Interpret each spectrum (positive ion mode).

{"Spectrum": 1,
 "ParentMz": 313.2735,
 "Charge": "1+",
 "peakList": [[55.055,0.14,"C4H7+"],[56.965,0.04],[57.034,0.18,"C3H5O+"],[57.071,0.66,"C4H9+"],[67.055,0.22,"C5H7+"],[69.070,0.27,"C5H9+"],[71.086,0.33,"C5H11+"],[81.070,0.28,"C6H9+"],[83.086,0.20,"C6H11+"],[84.960,0.17],[85.102,0.18,"C6H13+"],[86.097,0.04],[91.055,1.00,"C7H7+"],[93.070,0.04,"C7H9+"],[95.086,0.32,"C7H11+"],[97.101,0.12,"C7H13+"],[105.070,0.05,"C8H9+"],[107.086,0.05,"C8H11+"],[109.101,0.16,"C8H13+"],[119.085,0.05,"C9H11+"],[121.101,0.03],[123.116,0.05,"C9H15+"],[135.117,0.03],[149.023,0.35],[174.901,0.03],[188.924,0.05],[192.911,0.04],[205.029,0.04],[212.924,0.04],[218.868,0.04],[239.236,0.03],[248.900,0.04],[260.930,0.04],[277.219,0.03],[288.927,0.15],[313.273,0.97,"precursor"]]}
Call: The ion is C19H37O3+. Observed at 6.9 min.

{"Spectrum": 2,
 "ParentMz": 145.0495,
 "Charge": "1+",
 "peakList": [[53.039,0.07,"C4H5+ (loss of C2H4O4)"],[55.019,0.04,"C3H3O+ (loss of C3H6O3)"],[57.034,0.04,"C3H5O+ (loss of C3H4O3)"],[70.066,0.03],[71.050,0.34,"C4H7O+ (loss of C2H2O3)"],[81.034,0.09,"C5H5O+ (loss of CH2O2 + H2O)"],[85.029,0.06,"C4H5O2+ (loss of C2H4O2)"],[98.060,0.05],[99.044,1.00,"C5H7O2+ (loss of CH2O2)"],[100.048,0.05],[122.019,0.03],[127.039,0.22,"C6H7O3+ (loss of H2O)"],[143.034,0.04],[145.049,0.15,"precursor"]]}
Call: The ion is C6H9O4+. Observed at 6.9 min.

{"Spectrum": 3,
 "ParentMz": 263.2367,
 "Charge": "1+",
 "peakList": [[55.055,0.24,"C4H7+"],[55.935,0.17],[57.070,0.25,"C4H9+"],[67.055,0.83,"C5H7+"],[69.070,0.36,"C5H9+"],[71.086,0.11,"C5H11+"],[79.055,0.23,"C6H7+"],[81.070,0.93,"C6H9+"],[83.086,0.22,"C6H11+"],[84.960,0.21],[91.054,0.32,"C7H7+"],[93.070,0.38,"C7H9+"],[95.049,0.11,"C6H7O+"],[95.086,0.87,"C7H11+"],[97.065,0.12,"C6H9O+"],[97.102,0.16,"C7H13+"],[105.070,0.31,"C8H9+"],[107.086,0.30,"C8H11+"],[109.101,0.42,"C8H13+"],[119.086,0.23,"C9H11+"],[121.101,0.27,"C9H13+"],[123.117,0.20,"C9H15+"],[133.101,0.28,"C10H13+"],[135.117,0.23,"C10H15+"],[147.117,0.18,"C11H15+"],[149.132,0.16,"C11H17+"],[161.132,0.17,"C12H17+"],[163.148,0.11,"C12H19+"],[172.952,0.12],[198.969,0.23],[216.979,0.18],[221.985,0.12],[238.935,0.10],[245.226,0.46,"C18H29+ (loss of H2O)"],[246.229,0.12],[263.236,1.00,"precursor"]]}
Call: The ion is C18H31O+. Likely class: Fatty Acyls. Observed at 7.0 min.

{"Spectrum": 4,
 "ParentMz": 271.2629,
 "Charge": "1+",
 "peakList": [[55.055,0.17,"C4H7+"],[56.965,0.09],[57.071,0.49,"C4H9+"],[59.050,0.05,"C3H7O+"],[67.055,0.14,"C5H7+"],[69.070,0.28,"C5H9+"],[71.050,0.07,"C4H7O+"],[71.086,0.21,"C5H11+"],[72.081,0.05],[79.055,0.07,"C6H7+"],[81.070,0.18,"C6H9+"],[83.086,0.18,"C6H11+"],[84.960,0.25],[85.102,0.08,"C6H13+"],[91.055,0.07],[93.070,0.09,"C7H9+"],[95.086,0.18,"C7H11+"],[97.065,0.05,"C6H9O+"],[97.101,0.10,"C7H13+"],[103.076,0.20,"C5H11O2+"],[105.070,0.06],[107.086,0.06,"C8H11+"],[109.101,0.11,"C8H13+"],[117.091,0.11,"C6H13O2+"],[121.101,0.07,"C9H13+"],[127.039,0.08],[155.001,0.06],[174.900,0.06],[189.007,0.06],[192.910,0.10],[201.007,0.07],[219.017,0.15],[244.097,0.06],[247.012,0.06],[248.901,0.07],[271.263,1.00,"precursor"]]}
Call: C17H35O2+; most likely C17H34O2 as [M+H]+. No structure assigned. Observed at 7.0 min.
Chance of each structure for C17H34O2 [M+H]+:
0.15 Methyl hexadecanoate, CCCCCCCCCCCCCCCC(=O)OC
0.85 other

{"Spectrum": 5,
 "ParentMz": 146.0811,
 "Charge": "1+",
 "peakList": [[53.039,0.06,"C4H5+ (loss of C2H7NO3)"],[55.019,0.04,"C3H3O+ (loss of C3H9NO2)"],[57.034,0.04,"C3H5O+ (loss of C3H7NO2)"],[71.050,0.30,"C4H7O+ (loss of C2H5NO2)"],[81.034,0.09,"C5H5O+ (loss of CH7NO2)"],[85.029,0.04,"C4H5O2+ (loss of C2H7NO)"],[99.044,1.00,"C5H7O2+ (loss of CH5NO)"],[100.048,0.07],[122.019,0.03],[127.039,0.19],[146.081,0.03,"precursor"]]}
Call: The ion is C6H12NO3+. Observed at 7.0 min.

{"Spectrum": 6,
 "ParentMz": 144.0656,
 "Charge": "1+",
 "peakList": [[53.039,0.07,"C4H5+ (loss of C2H5NO3)"],[55.019,0.05,"C3H3O+ (loss of C3H7NO2)"],[57.034,0.04,"C3H5O+ (loss of C3H5NO2)"],[69.034,0.02],[70.066,0.03],[71.050,0.31,"C4H7O+ (loss of C2H3NO2)"],[81.034,0.08,"C5H5O+ (loss of CH5NO2)"],[85.029,0.04,"C4H5O2+ (loss of C2H5NO)"],[98.060,0.04],[99.044,1.00,"C5H7O2+ (loss of CH3NO)"],[100.048,0.04],[122.019,0.04],[127.039,0.19,"C6H7O3+ (loss of NH3)"]]}
Call: The ion is C6H10NO3+. Observed at 7.0 min.
Chance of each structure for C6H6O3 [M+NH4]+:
0.08 3-hydroxy-5-methylfuran-2-carbaldehyde, Cc1cc(O)c(C=O)o1
0.07 2-methyl-5-methylenefuran-3,4-dione, C=C1OC(C)C(=O)C1=O
0.85 other

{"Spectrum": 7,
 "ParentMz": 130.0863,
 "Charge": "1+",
 "peakList": [[55.055,0.02],[56.050,0.04],[57.034,0.03],[67.055,0.02],[69.070,0.04,"C5H9+ (loss of CH3NO2)"],[82.066,0.10,"C5H8N+ (loss of CH4O2)"],[83.050,0.03],[84.045,1.00,"C4H6NO+ (loss of C2H6O)"],[84.081,0.10,"C5H10N+ (loss of CH2O2)"],[85.048,0.04],[86.060,0.02],[86.097,0.80,"C5H12N+ (loss of CO2)"],[97.008,0.07],[110.060,0.02],[122.019,0.02],[128.042,0.08],[128.071,0.10],[130.086,0.05,"precursor"]]}
Call: The ion is C6H12NO2+. Observed at 7.0 min.

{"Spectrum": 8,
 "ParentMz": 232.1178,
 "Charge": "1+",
 "peakList": [[55.935,0.11],[56.965,0.14],[57.070,0.09,"C4H9+"],[67.055,0.14,"C5H7+"],[69.070,0.11,"C5H9+"],[70.066,0.37,"C4H8N+"],[71.050,0.14,"C4H7O+"],[72.081,0.09,"C4H10N+"],[79.055,0.16,"C6H7+"],[81.034,0.10,"C5H5O+"],[81.070,0.12,"C6H9+"],[84.081,0.22,"C5H10N+"],[84.960,0.31],[86.097,0.21,"C5H12N+"],[91.055,0.25,"C7H7+"],[93.070,0.12,"C7H9+"],[95.086,0.17,"C7H11+"],[98.097,0.10,"C6H12N+"],[105.070,0.23,"C8H9+"],[109.101,0.08,"C8H13+"],[117.070,0.13,"C9H9+"],[119.085,0.11,"C9H11+"],[128.951,0.15],[129.070,0.09],[131.085,0.15],[133.101,0.09],[142.086,0.16,"C7H12NO2+ (loss of C3H6O3)"],[145.101,0.10],[161.960,0.10],[204.101,0.09],[213.163,0.11],[214.107,0.31,"C10H16NO4+ (loss of H2O)"],[214.143,0.15],[216.123,0.31],[230.138,0.27],[232.117,1.00,"precursor"]]}
Call: Tentative composition C10H18NO5+. Another ion of the same compound would help confirm this. Observed at 7.0 min.

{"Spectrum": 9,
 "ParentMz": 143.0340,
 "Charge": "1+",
 "peakList": [[53.039,0.06,"C4H5+ (loss of C2H2O4)"],[55.019,0.04,"C3H3O+ (loss of C3H4O3)"],[56.943,0.10],[57.034,0.04,"C3H5O+ (loss of C3H2O3)"],[69.034,0.03],[70.066,0.04],[71.050,0.29,"C4H7O+ (loss of C2O3)"],[72.938,0.08],[81.034,0.10,"C5H5O+ (loss of CH2O3)"],[84.960,0.03],[85.029,0.05,"C4H5O2+ (loss of C2H2O2)"],[90.948,0.03],[98.060,0.08],[98.097,0.02],[99.044,1.00,"C5H7O2+ (loss of CO2)"],[113.964,0.19],[122.019,0.03],[127.039,0.21],[131.974,0.03],[143.034,0.38,"precursor"]]}
Call: The ion is C6H7O4+. Observed at 7.0 min.

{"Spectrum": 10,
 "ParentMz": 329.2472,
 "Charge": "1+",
 "peakList": [[55.055,0.15,"C4H7+"],[57.071,0.46,"C4H9+"],[67.055,0.37,"C5H7+"],[69.070,0.23,"C5H9+"],[71.086,0.24,"C5H11+"],[72.081,0.42],[79.055,0.27,"C6H7+"],[81.070,0.45,"C6H9+"],[83.086,0.19,"C6H11+"],[84.960,0.06],[85.102,0.13,"C6H13+"],[90.092,0.11],[91.055,0.32,"C7H7+"],[93.070,0.42,"C7H9+"],[95.086,0.51,"C7H11+"],[105.070,0.28,"C8H9+"],[107.086,0.28,"C8H11+"],[109.102,0.27,"C8H13+"],[117.070,0.20,"C9H9+"],[119.086,0.28,"C9H11+"],[121.101,0.24,"C9H13+"],[123.117,0.14,"C9H15+"],[131.085,0.24,"C10H11+"],[133.101,0.27,"C10H13+"],[135.116,0.19,"C10H15+"],[145.101,0.27,"C11H13+"],[147.117,0.19,"C11H15+"],[149.133,0.13,"C11H17+"],[159.117,0.11,"C12H15+"],[161.132,0.11,"C12H17+"],[173.132,0.10,"C13H17+"],[175.148,0.12,"C13H19+"],[201.163,0.10,"C15H21+"],[311.236,0.12,"C22H31O+ (loss of H2O)"],[313.272,0.28],[329.247,1.00,"precursor"]]}
Call: The ion is C22H33O2+. Observed at 7.0 min.

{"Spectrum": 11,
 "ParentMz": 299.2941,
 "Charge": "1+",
 "peakList": [[55.055,0.25,"C4H7+"],[57.071,0.61,"C4H9+"],[67.055,0.22,"C5H7+"],[69.070,0.47,"C5H9+"],[70.074,0.07],[71.050,0.07,"C4H7O+"],[71.086,0.31,"C5H11+"],[73.065,0.04,"C4H9O+"],[79.055,0.11,"C6H7+"],[81.070,0.27,"C6H9+"],[82.074,0.06],[83.086,0.29,"C6H11+"],[85.101,0.14,"C6H13+"],[89.060,0.08],[93.070,0.14,"C7H9+"],[95.086,0.32,"C7H11+"],[97.065,0.10,"C6H9O+"],[97.101,0.23,"C7H13+"],[103.076,0.20,"C5H11O2+"],[107.086,0.09,"C8H11+"],[109.101,0.16,"C8H13+"],[111.080,0.07,"C7H11O+"],[111.117,0.10,"C8H15+"],[117.091,0.10,"C6H13O2+"],[121.101,0.15,"C9H13+"],[123.117,0.06,"C9H15+"],[135.117,0.13,"C10H15+"],[136.062,0.12],[149.133,0.07,"C11H17+"],[154.941,0.13],[163.147,0.06],[172.952,0.14],[247.242,0.05,"C18H31+ (loss of CH8O2)"],[248.245,0.09],[266.255,0.08],[299.294,1.00,"precursor"]]}
Call: C19H39O2+; most likely C19H38O2 as [M+H]+. No structure assigned. Observed at 7.0 min.

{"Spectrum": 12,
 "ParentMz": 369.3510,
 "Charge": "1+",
 "peakList": [[55.055,0.15,"C4H7+"],[57.070,0.12,"C4H9+"],[67.055,0.27,"C5H7+"],[69.070,0.25,"C5H9+"],[70.021,0.07],[71.086,0.12,"C5H11+"],[79.055,0.11,"C6H7+"],[81.070,0.54,"C6H9+"],[83.086,0.21,"C6H11+"],[91.054,0.14,"C7H7+"],[93.070,0.24,"C7H9+"],[95.086,0.53,"C7H11+"],[97.101,0.12,"C7H13+"],[105.070,0.31,"C8H9+"],[107.086,0.21,"C8H11+"],[109.101,0.45,"C8H13+"],[111.117,0.08,"C8H15+"],[119.085,0.24,"C9H11+"],[121.101,0.17,"C9H13+"],[123.117,0.15,"C9H15+"],[133.101,0.17,"C10H13+"],[135.117,0.35,"C10H15+"],[145.101,0.05,"C11H13+"],[147.117,0.60,"C11H15+"],[148.120,0.09],[149.132,0.16,"C11H17+"],[159.116,0.06,"C12H15+"],[161.132,0.41,"C12H17+"],[163.147,0.06,"C12H19+"],[175.148,0.15,"C13H19+"],[189.164,0.08,"C14H21+"],[215.179,0.08,"C16H23+"],[233.226,0.06,"C17H29+"],[243.210,0.06,"C18H27+"],[259.241,0.05,"C19H31+"],[369.350,1.00,"precursor"]]}
Call: The ion is C27H45+. Likely class: Steroids and steroid derivatives. Observed at 7.1 min.

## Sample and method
Source: Mus musculus
Instrument: Q Exactive Plus
This injection: material: liver; time: 17 days after infection; treatment: infected, carnitine; strain: C3H/HeJ; health: acute Chagas disease; method: C8 column, positive mode, Q Exactive Plus
Dataset: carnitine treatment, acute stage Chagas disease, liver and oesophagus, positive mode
